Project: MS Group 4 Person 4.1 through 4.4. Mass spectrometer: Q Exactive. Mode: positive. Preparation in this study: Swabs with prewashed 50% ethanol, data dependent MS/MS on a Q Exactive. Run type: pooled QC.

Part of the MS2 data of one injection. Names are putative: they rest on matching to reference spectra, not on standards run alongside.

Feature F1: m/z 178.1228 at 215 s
# Faint (≤ 10 %)
88.0220, 97.9926, 113.9650, 116.0036, 120.0527, 121.0663, 128.9509, 146.9630, 147.0453, 155.9745
# Moderate (10–50 %)
91.0547 [C7H7+ loss of C4H9NO], 119.0493 [C8H7O+ loss of C3H9N]
# Intense (> 50 %)
178.1225 [C11H16NO+ (precursor)]
What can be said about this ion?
The ion is C11H16NO+. (p = 0.99)

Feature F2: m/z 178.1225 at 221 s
# Faint (≤ 10 %)
88.0228, 97.9926, 113.9649, 116.0035, 120.0538, 128.9508, 146.9630, 155.9745
# Moderate (10–50 %)
91.0547 [C7H7+ loss of C4H9NO], 119.0493 [C8H7O+ loss of C3H9N]
# Intense (> 50 %)
178.1224 [C11H16NO+ (precursor)]
Identity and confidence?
The ion is C11H16NO+. (p = 0.99)

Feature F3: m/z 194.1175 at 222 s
# Faint (≤ 10 %)
81.0705 [C6H9+], 89.0602, 93.0706 [C7H9+], 107.0494 [C7H7O+ loss of C4H9NO], 109.9601, 135.1167 [C10H15+ loss of CHNO2], 136.0474, 149.1323, 149.9614, 172.9779, 177.1275
# Moderate (10–50 %)
113.9639, 131.9742, 135.0441 [C8H7O2+ loss of C3H9N]
# Intense (> 50 %)
194.1174 [C11H16NO2+ (precursor)]
What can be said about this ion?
The ion is C11H16NO2+. (p = 0.99)

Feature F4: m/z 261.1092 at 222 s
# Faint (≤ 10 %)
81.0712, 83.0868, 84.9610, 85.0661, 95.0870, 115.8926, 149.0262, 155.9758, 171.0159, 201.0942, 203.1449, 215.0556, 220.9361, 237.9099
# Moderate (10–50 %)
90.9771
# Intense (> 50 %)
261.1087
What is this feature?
Unassigned.

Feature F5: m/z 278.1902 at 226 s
# Faint (≤ 10 %)
84.0813 [C5H10N+], 92.0580, 106.0735, 118.0734, 129.0699 [C10H9+], 155.0854 [C12H11+], 178.0775, 179.0853 [C14H11+ loss of C6H13N], 192.0891, 204.0933, 205.1009 [C16H13+ loss of C4H11N], 218.1088 [C17H14+•], 234.1356
# Moderate (10–50 %)
91.0547 [C7H7+ benzyl/tropylium], 105.0702 [C8H9+], 117.0701 [C9H9+], 191.0853 [C15H11+ loss of C5H13N], 233.1323 [C18H17+ loss of C2H7N]
# Intense (> 50 %)
278.1901 [C20H24N+ (precursor)]
What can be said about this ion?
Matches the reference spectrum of Amitriptyline. Formula C20H23N, ion [M+H]+, structure CN(C)CCC=C1c2ccccc2CCc2ccccc21.

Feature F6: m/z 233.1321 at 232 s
# Faint (≤ 10 %)
92.0583, 99.9883, 117.9990, 118.0749, 129.0716, 155.0855 [C12H11+ loss of C6H6], 178.0781, 179.1088, 192.0938, 193.9325, 203.0854 [C16H11+ loss of C2H6], 204.0933 [C16H12+•], 205.1011 [C16H13+ loss of C2H4], 206.1070, 206.9815, 219.1121
# Moderate (10–50 %)
91.0547 [C7H7+], 105.0702 [C8H9+], 117.0701 [C9H9+], 191.0852 [C15H11+ loss of C3H6], 218.1089 [C17H14+•]
# Intense (> 50 %)
233.1324 [C18H17+ (precursor)]
Annotation?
The ion is C18H17+. (p = 1.00)

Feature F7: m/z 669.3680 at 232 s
# Faint (≤ 10 %)
91.0556, 105.0702 [C8H9+], 117.0700 [C9H9+]
# Moderate (10–50 %)
233.1325 [C18H17+], 279.1933
# Intense (> 50 %)
278.1901 [C20H24N+]
Identity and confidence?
The ion is C42H50N2NaO4+. (p = 0.91).
Possible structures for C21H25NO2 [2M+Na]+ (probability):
CN(C)CCCC1(OC=O)c2ccccc2CCc2ccccc21 (in silico) 0.15
something else 0.85

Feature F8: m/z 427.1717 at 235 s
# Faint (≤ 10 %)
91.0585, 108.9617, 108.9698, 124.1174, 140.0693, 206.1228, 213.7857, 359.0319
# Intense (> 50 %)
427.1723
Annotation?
No annotation.

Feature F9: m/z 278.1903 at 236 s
# Faint (≤ 10 %)
84.0813 [C5H10N+], 92.0580, 106.0735, 118.0734, 129.0699 [C10H9+], 155.0854 [C12H11+], 178.0775, 179.0855 [C14H11+ loss of C6H13N], 192.0893, 204.0934, 205.1010 [C16H13+ loss of C4H11N], 218.1087 [C17H14+•], 234.1356
# Moderate (10–50 %)
91.0547 [C7H7+], 105.0702 [C8H9+], 117.0701 [C9H9+], 191.0854 [C15H11+ loss of C5H13N], 233.1323 [C18H17+ loss of C2H7N]
# Intense (> 50 %)
278.1901 [C20H24N+ (precursor)]
Annotation?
The ion is C20H24N+. (p = 1.00)

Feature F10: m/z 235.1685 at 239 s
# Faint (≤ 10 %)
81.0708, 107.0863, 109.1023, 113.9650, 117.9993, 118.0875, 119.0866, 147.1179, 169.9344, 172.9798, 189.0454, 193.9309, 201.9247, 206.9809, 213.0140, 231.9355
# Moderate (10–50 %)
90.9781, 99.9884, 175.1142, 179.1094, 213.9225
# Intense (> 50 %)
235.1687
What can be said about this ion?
Not annotated.

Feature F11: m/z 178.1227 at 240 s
# Faint (≤ 10 %)
88.0229, 91.0547 [C7H7+ loss of C4H9NO], 95.0870, 97.9918, 116.0036, 120.0527, 121.1016 [C9H13+ loss of C2H3NO], 128.9523, 131.9757, 133.1024 [C10H13+ loss of CH3NO], 146.9631, 147.0461, 152.0723, 155.9748, 161.1348
# Moderate (10–50 %)
119.0493 [C8H7O+ loss of C3H9N]
# Intense (> 50 %)
178.1225 [C11H16NO+ (precursor)]
Identity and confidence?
The ion is C11H16NO+. (p = 0.99)

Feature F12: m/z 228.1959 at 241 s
# Faint (≤ 10 %)
149.1324 [C11H17+ loss of C2H9NO2]
# Moderate (10–50 %)
81.0705 [C6H9+], 83.0861 [C6H11+], 93.0704 [C7H9+], 97.0653 [C6H9O+], 97.1016 [C7H13+], 111.0808 [C7H11O+], 119.0857 [C9H11+], 123.1185, 133.1012 [C10H13+ loss of C3H13NO2], 137.0962, 147.1168 [C11H15+ loss of C2H11NO2], 151.1482 [C11H19+ loss of C2H7NO2], 163.9402, 176.1516, 193.1586 [C13H21O+ loss of H2O + NH3], 211.1694 [C13H23O2+ loss of NH3], 228.1958 [C13H26NO2+ (precursor)]
# Intense (> 50 %)
95.0860 [C7H11+], 109.1015 [C8H13+], 175.1481 [C13H19+ loss of 2 H2O + NH3], 212.0653
Best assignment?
The ion is C13H26NO2+. (p = 1.00)
